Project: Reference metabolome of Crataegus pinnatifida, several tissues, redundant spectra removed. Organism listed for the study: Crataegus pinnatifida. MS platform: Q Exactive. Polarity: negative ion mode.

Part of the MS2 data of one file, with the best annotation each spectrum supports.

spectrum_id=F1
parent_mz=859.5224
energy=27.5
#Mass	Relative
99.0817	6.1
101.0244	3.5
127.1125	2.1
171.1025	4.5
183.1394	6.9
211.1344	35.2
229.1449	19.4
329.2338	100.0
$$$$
No annotation.

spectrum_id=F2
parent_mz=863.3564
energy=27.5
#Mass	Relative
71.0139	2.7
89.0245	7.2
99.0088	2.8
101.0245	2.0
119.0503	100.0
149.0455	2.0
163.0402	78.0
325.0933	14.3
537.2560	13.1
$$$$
No confident match or formula.

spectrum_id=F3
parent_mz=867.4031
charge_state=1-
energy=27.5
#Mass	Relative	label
71.0139	34.9	C3H3O2-
73.0295	15.3	C3H5O2-
83.0140	6.8	C4H3O2-
85.0297	18.4	C4H5O2-
89.0245	11.6	C3H5O3-
97.0295	4.2	C5H5O2-
99.0089	9.1	C4H3O3-
101.0245	22.0	C4H5O3-
113.0246	9.8	C5H5O3-
115.0404	4.2	C5H7O3-
125.0245	5.5	C6H5O3-
131.0349	2.9
161.0456	4.5	C6H9O5-
161.0608	3.1
175.0764	3.9
191.0568	3.2
233.0662	3.1
495.2761	3.4
513.2870	10.7	C30H41O7-
675.3405	10.6	C36H51O12- (loss of C7H12O6)
807.3822	100.0	C41H59O16- (loss of C2H4O2)
808.3862	2.7
$$$$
Likely formula C41H60O16 ([M+CH3COO]-, ion C43H63O18-).

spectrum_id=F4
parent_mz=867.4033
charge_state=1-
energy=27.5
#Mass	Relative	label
61.9885	7.3
71.0138	32.7	C3H3O2-
73.0294	15.4	C3H5O2-
83.0141	5.6	C4H3O2-
85.0295	25.1	C4H5O2-
89.0244	17.1	C3H5O3-
99.0088	11.4	C4H3O3-
101.0244	24.4	C4H5O3-
111.0457	5.4	C6H7O2-
113.0246	9.2	C5H5O3-
115.0403	5.3	C5H7O3-
125.0244	7.9	C6H5O3-
135.0452	15.1	C8H7O2-
161.0461	2.8
173.0452	4.9	C7H9O5-
179.0346	9.7	C9H7O4-
191.0563	28.2	C7H11O6-
353.0881	11.2	C16H17O9-
483.3127	5.9	C30H43O5-
513.2874	7.4	C30H41O7-
675.3395	8.4	C36H51O12- (loss of C7H12O6)
807.3828	100.0	C41H59O16- (loss of C2H4O2)
$$$$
Likely formula C41H60O16 ([M+CH3COO]-, ion C43H63O18-).

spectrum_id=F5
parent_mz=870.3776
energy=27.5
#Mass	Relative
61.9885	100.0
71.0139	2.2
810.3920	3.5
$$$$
Unknown.

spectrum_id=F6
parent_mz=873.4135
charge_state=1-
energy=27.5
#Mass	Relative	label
69.0348	3.6	C4H5O-
71.0139	68.1	C3H3O2-
72.9932	3.5	C2HO3-
73.0296	20.5	C3H5O2-
83.0140	14.8	C4H3O2-
83.0505	3.8	C5H7O-
85.0296	42.6	C4H5O2-
87.0087	5.0	C3H3O3-
89.0245	24.9	C3H5O3-
95.0138	7.4	C5H3O2-
99.0088	8.6	C4H3O3-
101.0245	55.8	C4H5O3-
111.0091	3.0	C5H3O3-
111.0453	5.5	C6H7O2-
113.0247	29.7	C5H5O3-
119.0351	9.7	C4H7O4-
125.0245	8.1	C6H5O3-
143.0353	4.0	C6H7O4-
159.0303	3.3	C6H7O5-
161.0457	12.7	C6H9O5-
191.0562	5.7	C7H11O6-
873.4150	100.0	C42H65O19- precursor
$$$$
Likely formula C42H66O19 ([M-H]-, ion C42H65O19-).

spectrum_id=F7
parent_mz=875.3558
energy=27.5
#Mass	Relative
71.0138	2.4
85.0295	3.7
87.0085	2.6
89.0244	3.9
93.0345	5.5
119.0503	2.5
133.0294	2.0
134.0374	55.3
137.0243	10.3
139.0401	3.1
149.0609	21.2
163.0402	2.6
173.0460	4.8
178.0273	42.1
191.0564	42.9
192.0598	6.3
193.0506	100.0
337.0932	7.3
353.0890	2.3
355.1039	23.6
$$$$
No annotation.

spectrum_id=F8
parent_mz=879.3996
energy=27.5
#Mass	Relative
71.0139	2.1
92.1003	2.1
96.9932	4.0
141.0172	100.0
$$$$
Not annotated.

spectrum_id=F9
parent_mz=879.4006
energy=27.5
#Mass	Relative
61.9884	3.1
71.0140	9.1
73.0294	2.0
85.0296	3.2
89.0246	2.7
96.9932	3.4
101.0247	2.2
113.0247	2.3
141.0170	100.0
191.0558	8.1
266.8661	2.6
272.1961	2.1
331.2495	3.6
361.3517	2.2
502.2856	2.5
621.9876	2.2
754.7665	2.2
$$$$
Not annotated.

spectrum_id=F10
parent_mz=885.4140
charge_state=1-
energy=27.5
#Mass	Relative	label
71.0139	58.6	C3H3O2-
73.0295	20.1	C3H5O2-
83.0139	7.5	C4H3O2-
83.0505	3.5
85.0297	30.5	C4H5O2-
89.0245	19.2	C3H5O3-
93.0346	9.0	C6H5O-
95.0139	4.8	C5H3O2-
97.0296	5.4	C5H5O2-
99.0088	7.8	C4H3O3-
101.0245	50.4	C4H5O3-
111.0452	4.2	C6H7O2-
113.0247	27.6	C5H5O3-
119.0350	7.0	C4H7O4-
121.0295	5.7	C7H5O2-
125.0244	7.3	C6H5O3-
143.0349	3.7
149.0610	3.4
161.0459	12.2	C6H9O5-
515.3024	14.2	C30H43O7-
677.3555	13.4	C36H53O12-
839.4088	100.0	C42H63O17- (loss of CH2O2)
$$$$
Composition C43H65O19-; not identified further. Class: Steroids and steroid derivatives.

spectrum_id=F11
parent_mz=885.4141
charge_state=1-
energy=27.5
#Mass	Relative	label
71.0138	74.5	C3H3O2-
73.0294	24.4	C3H5O2-
81.0347	4.2	C5H5O-
83.0139	11.8	C4H3O2-
83.0505	5.9	C5H7O-
85.0295	38.8	C4H5O2-
87.0090	4.2	C3H3O3-
89.0245	26.9	C3H5O3-
95.0140	5.8	C5H3O2-
99.0088	8.9	C4H3O3-
101.0244	53.5	C4H5O3-
111.0452	6.2	C6H7O2-
113.0245	33.5	C5H5O3-
119.0353	9.0	C4H7O4-
125.0248	8.7	C6H5O3-
143.0353	4.1	C6H7O4-
159.0298	4.3	C6H7O5-
161.0458	18.9	C6H9O5-
323.1001	7.6
515.3014	10.1	C30H43O7-
677.3567	18.9	C36H53O12-
839.4084	100.0	C42H63O17- (loss of CH2O2)
$$$$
Composition C43H65O19-; not identified further. Class: Steroids and steroid derivatives.

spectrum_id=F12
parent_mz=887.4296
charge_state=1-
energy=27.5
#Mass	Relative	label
61.9884	8.1
71.0138	51.3	C3H3O2-
73.0295	20.5	C3H5O2-
83.0140	6.2	C4H3O2-
85.0296	33.8	C4H5O2-
87.0088	4.1	C3H3O3-
89.0245	58.2	C3H5O3-
97.0295	5.7	C5H5O2-
99.0088	27.0	C4H3O3-
101.0244	39.5	C4H5O3-
113.0246	15.3	C5H5O3-
115.0402	4.5	C5H7O3-
125.0245	7.7	C6H5O3-
131.0352	8.3	C5H7O4-
149.0458	12.9	C5H9O5-
191.0564	10.2	C7H11O6-
233.0668	4.4	C9H13O7-
371.2247	6.1
503.3377	3.8
533.3132	8.9	C30H45O8-
695.3666	8.5	C36H55O13- (loss of C7H12O6)
827.4088	100.0	C41H63O17- (loss of C2H4O2)
$$$$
Likely formula C41H64O17 ([M+CH3COO]-, ion C43H67O19-). Class: Steroids and steroid derivatives.
Structure candidates for C41H64O17 [M+CH3COO]-, most likely first: COC1CC(OC2CCC3(C)C(CCC4C3C(O)CC3(C)C(C5=CC(=O)OC5)CCC43O)C2)OC(C)C1OC1OC(COC2OCC(O)(CO)C2O)C(O)C(O)C1O (in silico) (19%); none of these (81%)

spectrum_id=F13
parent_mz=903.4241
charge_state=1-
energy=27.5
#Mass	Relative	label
69.0346	3.8
71.0138	41.5	C3H3O2-
73.0295	11.4	C3H5O2-
83.0139	5.5	C4H3O2-
85.0296	18.7	C4H5O2-
87.0088	4.6	C3H3O3-
89.0245	32.1	C3H5O3-
97.0294	4.2	C5H5O2-
99.0089	5.1	C4H3O3-
101.0245	39.1	C4H5O3-
113.0246	18.6	C5H5O3-
119.0350	12.1	C4H7O4-
125.0245	8.0	C6H5O3-
143.0351	6.5	C6H7O4-
161.0456	12.3	C6H9O5-
179.0567	6.7	C6H11O6-
221.0670	4.7	C8H13O7-
245.0667	3.6
373.2391	9.5	C23H33O4-
519.2961	6.2	C29H43O8-
681.3505	6.9	C35H53O13-
843.4031	100.0	C41H63O18- (loss of C2H4O2)
$$$$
Composition C43H67O20-; not identified further. Class: Steroids and steroid derivatives.

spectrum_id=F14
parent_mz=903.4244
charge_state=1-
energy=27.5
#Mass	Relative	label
71.0139	57.5	C3H3O2-
73.0296	16.8	C3H5O2-
81.0347	4.0	C5H5O-
83.0140	10.4	C4H3O2-
85.0297	36.2	C4H5O2-
89.0246	20.0	C3H5O3-
95.0140	6.0	C5H3O2-
97.0297	3.5
99.0089	7.0	C4H3O3-
101.0245	38.3	C4H5O3-
111.0455	5.4	C6H7O2-
113.0247	21.8	C5H5O3-
119.0353	7.7	C4H7O4-
125.0245	7.6	C6H5O3-
161.0460	12.0	C6H9O5-
533.3129	5.7	C30H45O8-
695.3666	9.3	C36H55O13-
843.4376	2.0
857.4188	100.0	C42H65O18- (loss of CH2O2)
858.4180	3.9
$$$$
Composition C43H67O20-; not identified further.

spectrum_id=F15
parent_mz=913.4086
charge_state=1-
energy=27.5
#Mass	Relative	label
71.0139	99.1	C3H3O2-
73.0295	23.5	C3H5O2-
81.0348	6.1
83.0140	12.2	C4H3O2-
85.0296	45.7	C4H5O2-
87.0088	6.4	C3H3O3-
89.0245	47.0	C3H5O3-
95.0140	7.0	C5H3O2-
97.0298	7.7	C5H5O2-
99.0089	10.3	C4H3O3-
99.0452	6.1	C5H7O2-
101.0245	66.3	C4H5O3-
113.0246	36.5	C5H5O3-
119.0350	19.3	C4H7O4-
125.0242	10.8	C6H5O3-
127.0401	52.9	C6H7O3-
161.0459	21.2	C6H9O5-
179.0565	8.6	C6H11O6-
323.0984	7.5	C12H19O10-
529.2803	12.0
691.3357	25.9
853.3875	100.0
$$$$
Level 3: related to the [M+HCOO]- ion of Dehydroadynerigenin beta-neritrioside, COC1CC(OC2CCC3(C)C(CCC45OC46CC=C(C4=CC(=O)OC4)C6(C)CCC35)C2)OC(C)C1OC1OC(COC2OC(CO)C(O)C(O)C2O)C(O)C(O)C1O, with +CH2O (+30.0106 Da). Formula C43H64O18, [M+HCOO]-. The formula is firmer than the structure.

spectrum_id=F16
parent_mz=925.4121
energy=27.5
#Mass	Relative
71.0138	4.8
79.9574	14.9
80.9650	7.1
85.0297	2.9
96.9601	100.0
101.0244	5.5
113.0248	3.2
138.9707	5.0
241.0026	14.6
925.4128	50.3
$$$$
Not annotated.

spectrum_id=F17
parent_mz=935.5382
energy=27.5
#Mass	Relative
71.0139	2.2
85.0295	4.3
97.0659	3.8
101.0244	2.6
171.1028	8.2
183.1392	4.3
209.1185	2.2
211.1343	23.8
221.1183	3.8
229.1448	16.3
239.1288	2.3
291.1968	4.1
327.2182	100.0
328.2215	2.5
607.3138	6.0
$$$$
Not annotated.

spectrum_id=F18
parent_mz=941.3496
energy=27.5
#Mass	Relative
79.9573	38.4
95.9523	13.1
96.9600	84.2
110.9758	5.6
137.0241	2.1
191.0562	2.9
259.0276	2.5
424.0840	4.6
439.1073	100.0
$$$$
No confident match or formula.

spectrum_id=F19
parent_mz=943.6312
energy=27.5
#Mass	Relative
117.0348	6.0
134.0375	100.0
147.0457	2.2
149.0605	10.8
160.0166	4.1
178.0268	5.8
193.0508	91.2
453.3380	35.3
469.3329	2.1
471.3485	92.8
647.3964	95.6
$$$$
No confident match or formula.

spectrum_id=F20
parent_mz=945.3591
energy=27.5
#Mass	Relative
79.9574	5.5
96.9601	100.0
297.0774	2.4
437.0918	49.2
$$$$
No annotation.
